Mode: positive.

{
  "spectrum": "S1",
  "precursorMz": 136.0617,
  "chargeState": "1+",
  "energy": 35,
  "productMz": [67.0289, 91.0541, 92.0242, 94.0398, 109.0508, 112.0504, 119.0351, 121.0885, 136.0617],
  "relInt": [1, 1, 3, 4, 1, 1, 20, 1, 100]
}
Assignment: [M+H]+ of Adenine (C5H5N5); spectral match. c1nc(N)c2nc[nH]c2n1. (Imidazopyrimidines). Observed at 324 s.
Fragment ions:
67.0289 C3H3N2+
92.0242 C4H2N3+
94.0398 C4H4N3+
109.0508 C4H5N4+
119.0351 C5H3N4+
136.0617 C5H6N5+ precursor

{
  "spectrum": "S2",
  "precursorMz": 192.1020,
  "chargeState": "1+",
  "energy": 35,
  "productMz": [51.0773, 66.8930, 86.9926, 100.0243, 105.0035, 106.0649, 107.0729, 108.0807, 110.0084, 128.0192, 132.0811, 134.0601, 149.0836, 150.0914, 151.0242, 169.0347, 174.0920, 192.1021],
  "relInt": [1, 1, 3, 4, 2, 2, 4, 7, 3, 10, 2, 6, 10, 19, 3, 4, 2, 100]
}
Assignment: The ion is C11H14NO2+. Observed at 326 s.
Fragment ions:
106.0649 C7H8N+
107.0729 C7H9N+•
108.0807 C7H10N+
132.0811 C9H10N+
134.0601 C8H8NO+
149.0836 C9H11NO+•
150.0914 C9H12NO+
174.0920 C11H12NO+
192.1021 C11H14NO2+ precursor

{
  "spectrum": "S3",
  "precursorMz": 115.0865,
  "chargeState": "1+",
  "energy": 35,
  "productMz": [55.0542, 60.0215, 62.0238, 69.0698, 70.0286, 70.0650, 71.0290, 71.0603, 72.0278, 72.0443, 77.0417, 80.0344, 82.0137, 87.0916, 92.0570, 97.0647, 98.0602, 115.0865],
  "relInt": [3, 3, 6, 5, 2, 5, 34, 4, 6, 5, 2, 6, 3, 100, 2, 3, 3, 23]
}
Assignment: Likely formula C5H10N2O ([M+H]+, ion C5H11N2O+). Observed at 327 s.
Fragment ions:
70.0650 C4H8N+
72.0443 C3H6NO+
87.0916 C4H11N2+
115.0865 C5H11N2O+ precursor
Structure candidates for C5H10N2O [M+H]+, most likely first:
31% 1-piperazinecarboxaldehyde, O=CN1CCNCC1
69% not listed

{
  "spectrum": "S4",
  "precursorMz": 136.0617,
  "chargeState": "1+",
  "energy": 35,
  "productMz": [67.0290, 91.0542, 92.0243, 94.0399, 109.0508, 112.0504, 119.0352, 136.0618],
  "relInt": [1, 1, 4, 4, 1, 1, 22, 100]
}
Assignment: Putatively Adenine (C5H5N5, [M+H]+): Nc1ncnc2[nH]cnc12. Compound class: Imidazopyrimidines. Observed at 328 s.
Fragment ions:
67.0290 C3H3N2+
92.0243 C4H2N3+
94.0399 C4H4N3+
109.0508 C4H5N4+
119.0352 C5H3N4+
136.0618 C5H6N5+ precursor

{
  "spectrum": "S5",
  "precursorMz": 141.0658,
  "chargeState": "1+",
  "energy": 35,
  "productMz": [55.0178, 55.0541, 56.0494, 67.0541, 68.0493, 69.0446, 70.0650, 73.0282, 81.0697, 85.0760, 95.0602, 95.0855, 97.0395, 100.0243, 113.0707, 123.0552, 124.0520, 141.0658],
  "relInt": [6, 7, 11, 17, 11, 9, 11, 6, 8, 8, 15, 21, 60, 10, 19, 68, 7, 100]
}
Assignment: The ion is C6H9N2O2+. Observed at 328 s.
Fragment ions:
55.0178 C3H3O+
55.0541 C4H7+
56.0494 C3H6N+
67.0541 C5H7+
68.0493 C4H6N+
69.0446 C3H5N2+
70.0650 C4H8N+
73.0282 C3H5O2+
85.0760 C4H9N2+
95.0602 C5H7N2+
97.0395 C4H5N2O+
113.0707 C5H9N2O+
123.0552 C6H7N2O+
141.0658 C6H9N2O2+ precursor

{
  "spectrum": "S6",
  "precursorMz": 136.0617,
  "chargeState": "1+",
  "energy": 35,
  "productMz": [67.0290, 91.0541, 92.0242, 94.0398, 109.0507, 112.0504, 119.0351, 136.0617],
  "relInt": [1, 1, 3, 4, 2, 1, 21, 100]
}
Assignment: [M+H]+ of Adenine (C5H5N5); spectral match. Nc1ncnc2[nH]cnc12. Belongs to Organoheterocyclic compounds / Imidazopyrimidines. Observed at 331 s.
Fragment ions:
67.0290 C3H3N2+
92.0242 C4H2N3+
94.0398 C4H4N3+
109.0507 C4H5N4+
119.0351 C5H3N4+
136.0617 C5H6N5+ precursor

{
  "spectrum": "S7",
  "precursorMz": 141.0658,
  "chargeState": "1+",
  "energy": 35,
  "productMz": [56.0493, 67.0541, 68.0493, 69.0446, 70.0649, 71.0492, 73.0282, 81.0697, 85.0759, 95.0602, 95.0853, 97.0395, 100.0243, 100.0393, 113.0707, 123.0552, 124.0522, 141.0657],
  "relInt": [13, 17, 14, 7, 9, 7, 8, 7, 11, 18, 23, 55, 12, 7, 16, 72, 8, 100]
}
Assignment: The ion is C6H9N2O2+. Observed at 332 s.
Fragment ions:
56.0493 C3H6N+
67.0541 C5H7+
68.0493 C4H6N+
69.0446 C3H5N2+
70.0649 C4H8N+
71.0492 C4H7O+
73.0282 C3H5O2+
85.0759 C4H9N2+
95.0602 C5H7N2+
97.0395 C4H5N2O+
100.0393 C4H6NO2+
113.0707 C5H9N2O+
123.0552 C6H7N2O+
141.0657 C6H9N2O2+ precursor

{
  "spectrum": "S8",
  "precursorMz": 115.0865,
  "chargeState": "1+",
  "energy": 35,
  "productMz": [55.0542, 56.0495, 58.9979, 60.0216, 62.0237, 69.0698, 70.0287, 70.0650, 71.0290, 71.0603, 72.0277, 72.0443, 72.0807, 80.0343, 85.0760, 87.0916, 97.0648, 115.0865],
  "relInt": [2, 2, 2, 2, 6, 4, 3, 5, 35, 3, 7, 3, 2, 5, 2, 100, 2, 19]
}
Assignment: Likely formula C5H10N2O ([M+H]+, ion C5H11N2O+). Observed at 333 s.
Fragment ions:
70.0650 C4H8N+
87.0916 C4H11N2+
115.0865 C5H11N2O+ precursor
Structure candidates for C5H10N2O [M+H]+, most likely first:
31% 1-piperazinecarboxaldehyde, O=CN1CCNCC1
69% not listed

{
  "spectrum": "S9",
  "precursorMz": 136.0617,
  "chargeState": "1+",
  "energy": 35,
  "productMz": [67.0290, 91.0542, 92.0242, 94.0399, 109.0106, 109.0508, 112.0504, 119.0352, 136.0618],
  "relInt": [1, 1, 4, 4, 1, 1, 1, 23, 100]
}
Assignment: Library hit: Adenine; C5H5N5; [M+H]+; Nc1ncnc2[nH]cnc12. Observed at 334 s.
Fragment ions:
67.0290 C3H3N2+
92.0242 C4H2N3+
94.0399 C4H4N3+
109.0508 C4H5N4+
119.0352 C5H3N4+
136.0618 C5H6N5+ precursor

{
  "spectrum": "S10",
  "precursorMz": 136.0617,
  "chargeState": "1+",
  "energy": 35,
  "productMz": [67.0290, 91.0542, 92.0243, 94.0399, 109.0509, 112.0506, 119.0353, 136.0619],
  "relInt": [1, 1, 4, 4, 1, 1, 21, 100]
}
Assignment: [M+H]+ of Adenine (C5H5N5); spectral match. c12ncnc(N)c1nc[nH]2. Compound class: Organoheterocyclic compounds > Imidazopyrimidines. Observed at 337 s.
Fragment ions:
67.0290 C3H3N2+
92.0243 C4H2N3+
94.0399 C4H4N3+
109.0509 C4H5N4+
119.0353 C5H3N4+
136.0619 C5H6N5+ precursor

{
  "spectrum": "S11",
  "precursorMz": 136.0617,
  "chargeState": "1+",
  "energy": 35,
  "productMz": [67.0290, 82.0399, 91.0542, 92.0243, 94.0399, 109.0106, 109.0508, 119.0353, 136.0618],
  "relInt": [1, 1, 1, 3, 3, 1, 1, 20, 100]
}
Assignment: [M+H]+, C5H5N5, Nc1ncnc2[nH]cnc12, Adenine [level 2]. (Organoheterocyclic compounds > Imidazopyrimidines). Observed at 339 s.
Fragment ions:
67.0290 C3H3N2+
82.0399 C3H4N3+
92.0243 C4H2N3+
94.0399 C4H4N3+
109.0508 C4H5N4+
119.0353 C5H3N4+
136.0618 C5H6N5+ precursor

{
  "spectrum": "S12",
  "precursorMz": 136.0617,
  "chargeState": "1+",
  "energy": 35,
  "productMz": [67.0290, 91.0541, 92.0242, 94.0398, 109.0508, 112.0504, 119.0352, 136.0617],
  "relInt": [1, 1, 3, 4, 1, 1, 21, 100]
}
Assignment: C5H5N5, seen as [M+H]+. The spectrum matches Adenine, Nc1ncnc2[nH]cnc12 (MSI level 2). Observed at 343 s.
Fragment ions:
67.0290 C3H3N2+
92.0242 C4H2N3+
94.0398 C4H4N3+
109.0508 C4H5N4+
119.0352 C5H3N4+
136.0617 C5H6N5+ precursor

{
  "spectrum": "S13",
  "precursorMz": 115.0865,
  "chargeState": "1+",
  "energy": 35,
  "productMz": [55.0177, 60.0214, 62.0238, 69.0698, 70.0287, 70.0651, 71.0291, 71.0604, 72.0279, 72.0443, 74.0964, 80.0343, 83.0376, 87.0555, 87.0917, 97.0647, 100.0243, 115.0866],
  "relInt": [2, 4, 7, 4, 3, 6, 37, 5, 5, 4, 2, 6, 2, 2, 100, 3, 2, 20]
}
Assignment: Likely formula C5H10N2O ([M+H]+, ion C5H11N2O+). Observed at 344 s.
Fragment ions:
70.0651 C4H8N+
71.0604 C3H7N2+
72.0443 C3H6NO+
87.0917 C4H11N2+
115.0866 C5H11N2O+ precursor
Structure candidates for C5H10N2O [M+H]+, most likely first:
31% 1-piperazinecarboxaldehyde, O=CN1CCNCC1
69% not listed

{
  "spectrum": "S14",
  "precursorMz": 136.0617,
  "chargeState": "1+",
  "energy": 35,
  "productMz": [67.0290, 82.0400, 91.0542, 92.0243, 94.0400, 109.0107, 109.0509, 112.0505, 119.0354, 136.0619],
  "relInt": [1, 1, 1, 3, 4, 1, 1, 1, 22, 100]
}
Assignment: [M+H]+, C5H5N5, Nc1ncnc2[nH]cnc12, Adenine [level 2]. Observed at 346 s.
Fragment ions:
67.0290 C3H3N2+
82.0400 C3H4N3+
92.0243 C4H2N3+
94.0400 C4H4N3+
109.0509 C4H5N4+
119.0354 C5H3N4+
136.0619 C5H6N5+ precursor

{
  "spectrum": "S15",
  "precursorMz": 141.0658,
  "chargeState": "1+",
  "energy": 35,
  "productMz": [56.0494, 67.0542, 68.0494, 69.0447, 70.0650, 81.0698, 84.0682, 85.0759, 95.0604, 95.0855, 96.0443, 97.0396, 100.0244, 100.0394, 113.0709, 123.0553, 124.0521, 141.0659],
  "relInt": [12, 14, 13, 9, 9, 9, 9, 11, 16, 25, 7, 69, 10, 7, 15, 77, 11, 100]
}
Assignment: The ion is C6H9N2O2+. Observed at 349 s.
Fragment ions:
56.0494 C3H6N+
67.0542 C5H7+
68.0494 C4H6N+
69.0447 C3H5N2+
70.0650 C4H8N+
85.0759 C4H9N2+
95.0604 C5H7N2+
96.0443 C5H6NO+
97.0396 C4H5N2O+
100.0394 C4H6NO2+
113.0709 C5H9N2O+
123.0553 C6H7N2O+
141.0659 C6H9N2O2+ precursor

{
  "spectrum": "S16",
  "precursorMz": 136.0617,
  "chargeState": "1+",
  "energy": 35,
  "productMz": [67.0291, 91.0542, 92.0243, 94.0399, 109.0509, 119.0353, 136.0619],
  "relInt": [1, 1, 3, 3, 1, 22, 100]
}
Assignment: Level 2: Adenine | C5H5N5 | [M+H]+ | Nc1ncnc2[nH]cnc12. Observed at 349 s.
Fragment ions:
67.0291 C3H3N2+
92.0243 C4H2N3+
94.0399 C4H4N3+
109.0509 C4H5N4+
119.0353 C5H3N4+
136.0619 C5H6N5+ precursor

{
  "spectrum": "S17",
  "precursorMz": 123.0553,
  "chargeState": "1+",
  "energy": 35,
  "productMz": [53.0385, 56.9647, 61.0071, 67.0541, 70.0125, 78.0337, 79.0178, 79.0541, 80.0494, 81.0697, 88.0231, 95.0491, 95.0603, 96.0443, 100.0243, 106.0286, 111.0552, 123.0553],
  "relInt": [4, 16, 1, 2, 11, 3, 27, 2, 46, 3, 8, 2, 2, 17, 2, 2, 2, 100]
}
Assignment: Formula C6H6N2O, ion [M+H]+. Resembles Nicotinamide (NC(=O)c1cccnc1) but not peak for peak; possibly an isomer. Belongs to Organoheterocyclic compounds > Pyridines and derivatives. Co-elutes with S15, which gives this ion as a fragment: possibly formed in the source. Observed at 350 s.
Fragment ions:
53.0385 C4H5+
78.0337 C5H4N+
80.0494 C5H6N+
96.0443 C5H6NO+
106.0286 C6H4NO+
123.0553 C6H7N2O+ precursor

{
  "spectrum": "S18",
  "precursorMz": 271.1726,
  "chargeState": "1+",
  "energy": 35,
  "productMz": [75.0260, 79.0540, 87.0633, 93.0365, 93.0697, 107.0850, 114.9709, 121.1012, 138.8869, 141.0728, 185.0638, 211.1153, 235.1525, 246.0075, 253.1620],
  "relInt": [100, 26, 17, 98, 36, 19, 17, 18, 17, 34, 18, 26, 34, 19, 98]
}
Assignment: The ion is best explained as C15H27O2S+. Observed at 352 s.
Fragment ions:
75.0260 C3H7S+
79.0540 C6H7+
93.0365 C3H9OS+
93.0697 C7H9+
107.0850 C8H11+
121.1012 C9H13+
141.0728 C8H13S+
185.0638 C9H13O2S+
211.1153 C12H19OS+
253.1620 C15H25OS+

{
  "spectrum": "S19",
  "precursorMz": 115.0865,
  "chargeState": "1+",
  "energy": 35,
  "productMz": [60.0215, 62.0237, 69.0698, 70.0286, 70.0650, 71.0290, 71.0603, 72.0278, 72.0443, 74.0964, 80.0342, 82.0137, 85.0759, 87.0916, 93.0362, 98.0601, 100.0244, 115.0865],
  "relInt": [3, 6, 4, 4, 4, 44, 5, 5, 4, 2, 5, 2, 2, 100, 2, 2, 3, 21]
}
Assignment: Likely formula C5H10N2O ([M+H]+, ion C5H11N2O+). Observed at 352 s.
Fragment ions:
70.0650 C4H8N+
71.0603 C3H7N2+
87.0916 C4H11N2+
115.0865 C5H11N2O+ precursor
Structure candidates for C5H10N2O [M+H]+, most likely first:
31% 1-piperazinecarboxaldehyde, O=CN1CCNCC1
69% not listed

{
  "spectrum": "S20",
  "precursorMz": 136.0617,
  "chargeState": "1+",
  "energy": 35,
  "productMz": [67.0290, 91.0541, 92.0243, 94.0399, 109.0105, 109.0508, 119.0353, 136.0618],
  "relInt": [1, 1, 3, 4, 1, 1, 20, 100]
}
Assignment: Putatively Adenine (C5H5N5, [M+H]+): c1nc2c(N)ncnc2[nH]1. Class: Organoheterocyclic compounds > Imidazopyrimidines. Observed at 352 s.
Fragment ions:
67.0290 C3H3N2+
92.0243 C4H2N3+
94.0399 C4H4N3+
109.0508 C4H5N4+
119.0353 C5H3N4+
136.0618 C5H6N5+ precursor

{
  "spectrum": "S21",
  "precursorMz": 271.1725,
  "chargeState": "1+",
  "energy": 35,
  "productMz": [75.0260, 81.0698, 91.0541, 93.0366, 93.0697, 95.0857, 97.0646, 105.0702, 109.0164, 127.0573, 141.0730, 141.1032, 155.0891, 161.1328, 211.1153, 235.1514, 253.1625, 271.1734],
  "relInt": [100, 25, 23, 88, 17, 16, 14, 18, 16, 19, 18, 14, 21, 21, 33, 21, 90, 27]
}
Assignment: Precursor ion composition C15H27O2S+; no structure assigned. Observed at 355 s.
Fragment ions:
75.0260 C3H7S+
81.0698 C6H9+
91.0541 C7H7+
93.0366 C3H9OS+
93.0697 C7H9+
95.0857 C7H11+
97.0646 C6H9O+
105.0702 C8H9+
127.0573 C7H11S+
141.0730 C8H13S+
155.0891 C9H15S+
161.1328 C12H17+
211.1153 C12H19OS+
235.1514 C15H23S+
253.1625 C15H25OS+
271.1734 C15H27O2S+ precursor

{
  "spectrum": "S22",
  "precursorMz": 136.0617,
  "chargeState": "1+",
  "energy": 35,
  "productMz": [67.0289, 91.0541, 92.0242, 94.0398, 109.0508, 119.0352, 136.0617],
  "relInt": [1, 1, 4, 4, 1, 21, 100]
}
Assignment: Level 2: Adenine | C5H5N5 | [M+H]+ | c1(N)ncnc2[nH]cnc12. Observed at 355 s.
Fragment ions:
67.0289 C3H3N2+
92.0242 C4H2N3+
94.0398 C4H4N3+
109.0508 C4H5N4+
119.0352 C5H3N4+
136.0617 C5H6N5+ precursor

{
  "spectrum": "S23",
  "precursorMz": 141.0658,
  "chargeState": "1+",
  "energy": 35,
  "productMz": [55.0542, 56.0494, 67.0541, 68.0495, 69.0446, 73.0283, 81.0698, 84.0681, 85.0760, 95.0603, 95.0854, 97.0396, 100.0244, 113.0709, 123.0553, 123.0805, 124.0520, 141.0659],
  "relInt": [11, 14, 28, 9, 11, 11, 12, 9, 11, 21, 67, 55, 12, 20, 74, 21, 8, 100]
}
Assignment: The ion is C6H9N2O2+. Observed at 357 s.
Fragment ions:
55.0542 C4H7+
56.0494 C3H6N+
67.0541 C5H7+
68.0495 C4H6N+
69.0446 C3H5N2+
73.0283 C3H5O2+
85.0760 C4H9N2+
95.0603 C5H7N2+
97.0396 C4H5N2O+
113.0709 C5H9N2O+
123.0553 C6H7N2O+
141.0659 C6H9N2O2+ precursor

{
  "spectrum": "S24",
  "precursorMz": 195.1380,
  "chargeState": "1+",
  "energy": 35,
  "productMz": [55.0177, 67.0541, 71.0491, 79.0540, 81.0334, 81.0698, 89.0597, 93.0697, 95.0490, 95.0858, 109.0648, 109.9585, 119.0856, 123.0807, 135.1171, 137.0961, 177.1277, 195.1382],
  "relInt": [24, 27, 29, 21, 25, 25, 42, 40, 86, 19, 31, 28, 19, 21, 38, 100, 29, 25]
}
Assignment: The ion is C12H19O2+. Observed at 357 s.
Fragment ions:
55.0177 C3H3O+
67.0541 C5H7+
71.0491 C4H7O+
79.0540 C6H7+
81.0334 C5H5O+
81.0698 C6H9+
93.0697 C7H9+
95.0490 C6H7O+
95.0858 C7H11+
109.0648 C7H9O+
119.0856 C9H11+
123.0807 C8H11O+
135.1171 C10H15+
137.0961 C9H13O+
177.1277 C12H17O+
195.1382 C12H19O2+ precursor

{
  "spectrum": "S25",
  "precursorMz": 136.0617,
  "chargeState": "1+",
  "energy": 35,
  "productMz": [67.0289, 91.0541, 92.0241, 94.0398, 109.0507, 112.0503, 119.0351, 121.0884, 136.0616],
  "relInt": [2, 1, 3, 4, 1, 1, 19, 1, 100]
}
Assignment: Neutral formula C5H5N5 ([M+H]+); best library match Adenine, SMILES n1cnc2[nH]cnc2c1N. Observed at 358 s.
Fragment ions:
67.0289 C3H3N2+
92.0241 C4H2N3+
94.0398 C4H4N3+
109.0507 C4H5N4+
119.0351 C5H3N4+
136.0616 C5H6N5+ precursor

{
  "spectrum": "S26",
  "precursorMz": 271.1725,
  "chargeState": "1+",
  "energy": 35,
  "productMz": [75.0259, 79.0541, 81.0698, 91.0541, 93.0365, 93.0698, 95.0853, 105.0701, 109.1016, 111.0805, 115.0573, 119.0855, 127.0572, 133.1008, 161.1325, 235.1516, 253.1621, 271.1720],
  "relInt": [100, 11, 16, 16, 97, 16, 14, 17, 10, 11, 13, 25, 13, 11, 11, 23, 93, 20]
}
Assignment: Formula only (level 4): ion C15H27O2S+; adduct uncertain. Observed at 358 s.
Fragment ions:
75.0259 C3H7S+
79.0541 C6H7+
81.0698 C6H9+
91.0541 C7H7+
93.0365 C3H9OS+
93.0698 C7H9+
95.0853 C7H11+
105.0701 C8H9+
109.1016 C8H13+
111.0805 C7H11O+
115.0573 C6H11S+
119.0855 C9H11+
127.0572 C7H11S+
133.1008 C10H13+
161.1325 C12H17+
235.1516 C15H23S+
253.1621 C15H25OS+
271.1720 C15H27O2S+ precursor

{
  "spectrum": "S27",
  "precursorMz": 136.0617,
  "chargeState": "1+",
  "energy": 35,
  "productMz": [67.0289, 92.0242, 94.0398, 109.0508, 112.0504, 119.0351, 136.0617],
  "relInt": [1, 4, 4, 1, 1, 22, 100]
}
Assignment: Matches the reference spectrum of Adenine. Formula C5H5N5, ion [M+H]+, structure Nc1ncnc2[nH]cnc12. Observed at 361 s.
Fragment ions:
67.0289 C3H3N2+
92.0242 C4H2N3+
94.0398 C4H4N3+
109.0508 C4H5N4+
119.0351 C5H3N4+
136.0617 C5H6N5+ precursor

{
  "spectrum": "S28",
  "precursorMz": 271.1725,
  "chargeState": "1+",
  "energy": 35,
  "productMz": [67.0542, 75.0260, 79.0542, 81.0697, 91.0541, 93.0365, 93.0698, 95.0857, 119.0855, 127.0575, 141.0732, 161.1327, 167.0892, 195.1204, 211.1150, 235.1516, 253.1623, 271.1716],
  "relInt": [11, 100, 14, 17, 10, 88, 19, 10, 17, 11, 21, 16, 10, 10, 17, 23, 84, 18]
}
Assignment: Formula only (level 4): ion C15H27O2S+; adduct uncertain. Observed at 361 s.
Fragment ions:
67.0542 C5H7+
75.0260 C3H7S+
79.0542 C6H7+
81.0697 C6H9+
91.0541 C7H7+
93.0365 C3H9OS+
93.0698 C7H9+
95.0857 C7H11+
119.0855 C9H11+
127.0575 C7H11S+
141.0732 C8H13S+
161.1327 C12H17+
167.0892 C10H15S+
195.1204 C12H19S+
211.1150 C12H19OS+
235.1516 C15H23S+
253.1623 C15H25OS+
271.1716 C15H27O2S+ precursor

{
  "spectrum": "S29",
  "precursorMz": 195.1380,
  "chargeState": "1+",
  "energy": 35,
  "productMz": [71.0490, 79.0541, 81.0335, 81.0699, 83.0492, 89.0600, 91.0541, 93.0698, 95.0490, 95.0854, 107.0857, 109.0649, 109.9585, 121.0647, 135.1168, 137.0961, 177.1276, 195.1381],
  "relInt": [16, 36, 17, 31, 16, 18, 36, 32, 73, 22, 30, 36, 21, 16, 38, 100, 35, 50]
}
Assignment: Likely formula C12H18O2 ([M+H]+, ion C12H19O2+). Observed at 362 s.
Fragment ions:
71.0490 C4H7O+
79.0541 C6H7+
81.0335 C5H5O+
81.0699 C6H9+
83.0492 C5H7O+
91.0541 C7H7+
93.0698 C7H9+
95.0490 C6H7O+
95.0854 C7H11+
107.0857 C8H11+
109.0649 C7H9O+
121.0647 C8H9O+
135.1168 C10H15+
137.0961 C9H13O+
177.1276 C12H17O+
195.1381 C12H19O2+ precursor

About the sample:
Species: Homo sapiens
Acquired on: Thermo Orbitrap Fusion Lumos Tribrid
Study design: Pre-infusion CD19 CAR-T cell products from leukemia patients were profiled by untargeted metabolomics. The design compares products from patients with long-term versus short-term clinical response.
Run details: clinical group: leukemia; method: reversed-phase positive mode; material: pre-infusion CD19 CAR-T cells; sample source: CAR-T cells; outcome: Long term responders
Study: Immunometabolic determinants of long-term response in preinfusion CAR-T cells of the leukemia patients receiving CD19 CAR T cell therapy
